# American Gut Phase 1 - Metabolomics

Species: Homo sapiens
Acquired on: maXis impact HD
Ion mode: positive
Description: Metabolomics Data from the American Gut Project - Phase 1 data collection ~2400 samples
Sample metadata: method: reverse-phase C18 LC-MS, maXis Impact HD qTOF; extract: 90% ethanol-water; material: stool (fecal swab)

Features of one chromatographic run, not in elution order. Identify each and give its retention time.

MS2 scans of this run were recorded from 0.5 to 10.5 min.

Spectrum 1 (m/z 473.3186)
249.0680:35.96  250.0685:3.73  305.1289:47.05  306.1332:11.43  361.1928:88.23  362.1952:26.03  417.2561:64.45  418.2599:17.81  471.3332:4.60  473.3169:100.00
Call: Ion C29H46O3P+, likely [M+H]+ of C29H45O3P; structure open. Observed at 501 s.
Peak assignments: 305.1289 C17H22O3P+ | 361.1928 C21H30O3P+ | 417.2561 C25H38O3P+ | 473.3169 C29H46O3P+ precursor
Candidates for C29H45O3P [M+H]+, with the chance of each: CC(C)(C)c1ccc(OP(C)(=O)Oc2ccc(C(C)(C)C)cc2C(C)(C)C)c(C(C)(C)C)c1: 25% | bis(2,4-ditert-butylphenyl) methyl phosphite, COP(Oc1ccc(C(C)(C)C)cc1C(C)(C)C)Oc1ccc(C(C)(C)C)cc1C(C)(C)C: 14% | Cc1cc(C(C)(C)C)c(OP(O)Oc2ccc(C(C)(C)C)cc2C(C)(C)C)c(C(C)(C)C)c1: 11% | not listed: 50%

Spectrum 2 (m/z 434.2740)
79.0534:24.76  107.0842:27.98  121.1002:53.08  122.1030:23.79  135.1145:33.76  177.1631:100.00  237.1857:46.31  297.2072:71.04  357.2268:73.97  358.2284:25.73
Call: Ion C21H40NO8+, likely [M+NH4]+ of C21H36O8; structure open. Observed at 342 s.
Peak assignments: 79.0534 C6H7+ | 121.1002 C9H13+ | 177.1631 C13H21+ | 237.1857 C15H25O2+ | 297.2072 C17H29O4+ | 357.2268 C19H33O6+
Candidates for C21H36O8 [M+NH4]+, with the chance of each: [7-acetyloxy-4,4-bis(3-acetyloxypropyl)heptyl] acetate, CC(=O)OCCCC(CCCOC(C)=O)(CCCOC(C)=O)CCCOC(C)=O: 7% | [(2S,3S,4R)-2,3,4-triacetyloxytridecyl] acetate, CCCCCCCCCC(OC(C)=O)C(OC(C)=O)C(COC(C)=O)OC(C)=O: 5% | not listed: 88%

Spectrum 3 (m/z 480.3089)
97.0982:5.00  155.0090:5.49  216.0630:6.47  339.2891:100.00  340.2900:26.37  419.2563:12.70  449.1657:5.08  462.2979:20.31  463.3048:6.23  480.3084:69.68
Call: Fragments are those of a lysophosphatidylethanolamine. Mass fits LPE 18:1, C23H46NO7P, as [M+H]+. Observed at 356 s.
Peak assignments: 216.0630 C5H15NO6P+ | 339.2891 C21H39O3+ | 419.2563 C21H40O6P+ | 462.2979 C23H45NO6P+ | 480.3084 C23H47NO7P+ precursor

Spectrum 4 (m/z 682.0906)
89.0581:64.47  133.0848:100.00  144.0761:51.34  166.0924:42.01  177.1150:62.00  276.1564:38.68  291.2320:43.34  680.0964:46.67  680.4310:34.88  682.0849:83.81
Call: Level 4: C25H25BrFN7O10 | [M+H]+. Observed at 365 s.
Peak assignments: 133.0848 C6H13O3+ | 144.0761 C5H10N3O2+ | 682.0849 C25H26BrFN7O10+ precursor

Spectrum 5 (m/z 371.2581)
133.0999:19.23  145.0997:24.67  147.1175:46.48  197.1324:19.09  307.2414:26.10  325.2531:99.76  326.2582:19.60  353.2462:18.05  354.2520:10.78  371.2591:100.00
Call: Ion formula C24H35O3+; adduct and structure open. Possibly formed in the source. Observed at 307 s.
Peak assignments: 147.1175 C11H15+ | 197.1324 C15H17+ | 307.2414 C23H31+ | 325.2531 C23H33O+ | 353.2462 C24H33O2+ | 371.2591 C24H35O3+ precursor

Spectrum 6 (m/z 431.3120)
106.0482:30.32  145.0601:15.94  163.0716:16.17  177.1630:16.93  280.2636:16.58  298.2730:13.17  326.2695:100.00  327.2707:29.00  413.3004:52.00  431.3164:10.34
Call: Ion C22H43N2O6+, likely [M+H]+ of C22H42N2O6; structure open. Observed at 353 s.
Peak assignments: 145.0601 C5H9N2O3+ | 163.0716 C5H11N2O4+ | 177.1630 C13H21+ | 280.2636 C18H34NO+ | 298.2730 C18H36NO2+ | 326.2695 C19H36NO3+ | 413.3004 C22H41N2O5+
Candidates for C22H42N2O6 [M+H]+, with the chance of each: N-3-hydroxy-13-methyl-hexadecanoyl glycyl-serine, CC(C)CCCCCCCCCCCC(O)CC(=O)NCC(=O)NC(CO)C(=O)O: 46% | CCCCCCCCCCCCCCC(O)CC(=O)NCC(=O)NC(CO)C(=O)O (in silico): 4% | not listed: 50%

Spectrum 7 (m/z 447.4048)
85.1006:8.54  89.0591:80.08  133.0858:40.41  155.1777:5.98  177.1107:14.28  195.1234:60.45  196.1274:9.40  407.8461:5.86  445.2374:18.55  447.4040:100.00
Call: Ion C26H55O5+, likely [M+H]+ of C26H54O5; structure open. Observed at 510 s.
Peak assignments: 85.1006 C6H13+ | 195.1234 C8H19O5+ | 447.4040 C26H55O5+ precursor
Candidates for C26H54O5 [M+H]+, with the chance of each: 2-[2-[2-(2-octadecoxyethoxy)ethoxy]ethoxy]ethanol, CCCCCCCCCCCCCCCCCCOCCOCCOCCOCCO: 49% | not listed: 51%

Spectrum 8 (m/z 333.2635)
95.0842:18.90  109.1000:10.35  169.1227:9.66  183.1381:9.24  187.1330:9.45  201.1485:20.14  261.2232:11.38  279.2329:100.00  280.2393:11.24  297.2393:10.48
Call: Ion C18H37O5+, likely [M+H]+ of C18H36O5; structure open. Likely class: Fatty Acyls. Observed at 285 s.
Peak assignments: 109.1000 C8H13+ | 169.1227 C10H17O2+ | 183.1381 C11H19O2+ | 187.1330 C10H19O3+ | 201.1485 C11H21O3+ | 279.2329 C18H31O2+
Candidates for C18H36O5 [M+H]+, with the chance of each: 10,11,12-trihydroxyoctadecanoic acid, CCCCCCC(O)C(O)C(O)CCCCCCCCC(=O)O: 9% | 9,11,12-trihydroxyoctadecanoic acid, CCCCCCC(O)C(O)CC(O)CCCCCCCC(=O)O: 4% | 9,10,12-trihydroxyoctadecanoic acid, CCCCCCC(O)CC(O)C(O)CCCCCCCC(=O)O: 4% | Isophloionolic acid, O=C(O)CCCCCCCC(O)C(O)CCCCCCCCO: 3% | not listed: 80%

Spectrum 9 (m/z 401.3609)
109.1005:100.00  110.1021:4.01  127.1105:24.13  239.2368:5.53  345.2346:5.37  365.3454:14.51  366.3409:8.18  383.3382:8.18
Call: Ion formula C24H49O4+; adduct and structure open. This ion alone may not settle the call. Observed at 467 s.
Peak assignments: 109.1005 C8H13+ | 127.1105 C8H15O+ | 239.2368 C16H31O+

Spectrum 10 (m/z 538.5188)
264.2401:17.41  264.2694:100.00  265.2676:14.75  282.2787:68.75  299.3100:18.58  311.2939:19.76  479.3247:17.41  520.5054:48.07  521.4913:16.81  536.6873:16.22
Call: Level 3: Cer 18:1;O2/16:0 | C34H67NO3 | [M+H]+. Double-bond positions are not determined. Observed at 594 s.
Peak assignments: 264.2694 C18H34N+ | 282.2787 C18H36NO+ | 311.2939 C20H39O2+ | 520.5054 C34H66NO2+ | 521.4913 C34H65O3+

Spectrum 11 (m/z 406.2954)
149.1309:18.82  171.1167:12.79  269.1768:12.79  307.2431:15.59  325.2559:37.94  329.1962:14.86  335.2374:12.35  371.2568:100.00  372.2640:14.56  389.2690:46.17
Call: Ion C24H40NO4+, likely [M+NH4]+ of C24H36O4; structure open. Likely class: Steroids and steroid derivatives. Observed at 308 s.
Peak assignments: 171.1167 C13H15+ | 307.2431 C23H31+ | 335.2374 C24H31O+ | 371.2568 C24H35O3+ | 372.2640 C24H36O3+• | 389.2690 C24H37O4+
Candidates for C24H36O4 [M+NH4]+, with the chance of each: 3,12-Diketocholanic acid, CC(CCC(=O)O)C1CCC2C3CCC4CC(=O)CCC4(C)C3CC(=O)C12C: 40% | 3,7-Diketocholanic acid, CC(CCC(=O)O)C1CCC2C3C(=O)CC4CC(=O)CCC4(C)C3CCC12C: 3% | not listed: 57%

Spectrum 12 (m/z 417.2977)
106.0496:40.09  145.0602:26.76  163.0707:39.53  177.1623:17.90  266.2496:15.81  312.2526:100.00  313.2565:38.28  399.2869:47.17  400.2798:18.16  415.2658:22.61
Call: Ion C21H41N2O6+, likely [M+H]+ of C21H40N2O6; structure open. Observed at 339 s.
Peak assignments: 106.0496 C3H8NO3+ | 145.0602 C5H9N2O3+ | 163.0707 C5H11N2O4+ | 312.2526 C18H34NO3+ | 399.2869 C21H39N2O5+
Candidates for C21H40N2O6 [M+H]+, with the chance of each: CCCCCCCCCCCCCC(O)CC(=O)NCC(=O)NC(CO)C(=O)O (in silico): 13% | CC(C)CCCCCCCCCCC(O)CC(=O)NCC(=O)NC(CO)C(=O)O (in silico): 5% | not listed: 82%

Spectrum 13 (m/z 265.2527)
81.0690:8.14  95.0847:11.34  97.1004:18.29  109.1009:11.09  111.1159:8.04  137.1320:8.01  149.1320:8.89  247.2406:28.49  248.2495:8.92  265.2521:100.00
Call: Ion formula C18H33O+; adduct and structure open. Observed at 386 s.
Peak assignments: 81.0690 C6H9+ | 95.0847 C7H11+ | 97.1004 C7H13+ | 109.1009 C8H13+ | 111.1159 C8H15+ | 137.1320 C10H17+ | 149.1320 C11H17+ | 247.2406 C18H31+ | 265.2521 C18H33O+ precursor

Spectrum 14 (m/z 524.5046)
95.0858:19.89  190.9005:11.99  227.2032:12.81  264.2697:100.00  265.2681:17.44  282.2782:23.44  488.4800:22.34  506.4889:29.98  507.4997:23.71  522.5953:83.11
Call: Head-group and chain ions give ceramide: Cer 18:1;O2/15:0, C33H65NO3, [M+H]+. Double-bond positions are not determined. Observed at 570 s.
Peak assignments: 95.0858 C7H11+ | 282.2782 C18H36NO+ | 488.4800 C33H62NO+

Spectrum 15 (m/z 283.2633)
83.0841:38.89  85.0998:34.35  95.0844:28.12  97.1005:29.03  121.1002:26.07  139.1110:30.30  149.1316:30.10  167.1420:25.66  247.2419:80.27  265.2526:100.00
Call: Ion formula C18H35O2+; adduct and structure open. Observed at 388 s.
Peak assignments: 95.0844 C7H11+ | 97.1005 C7H13+ | 121.1002 C9H13+ | 139.1110 C9H15O+ | 149.1316 C11H17+ | 167.1420 C11H19O+ | 247.2419 C18H31+ | 265.2526 C18H33O+
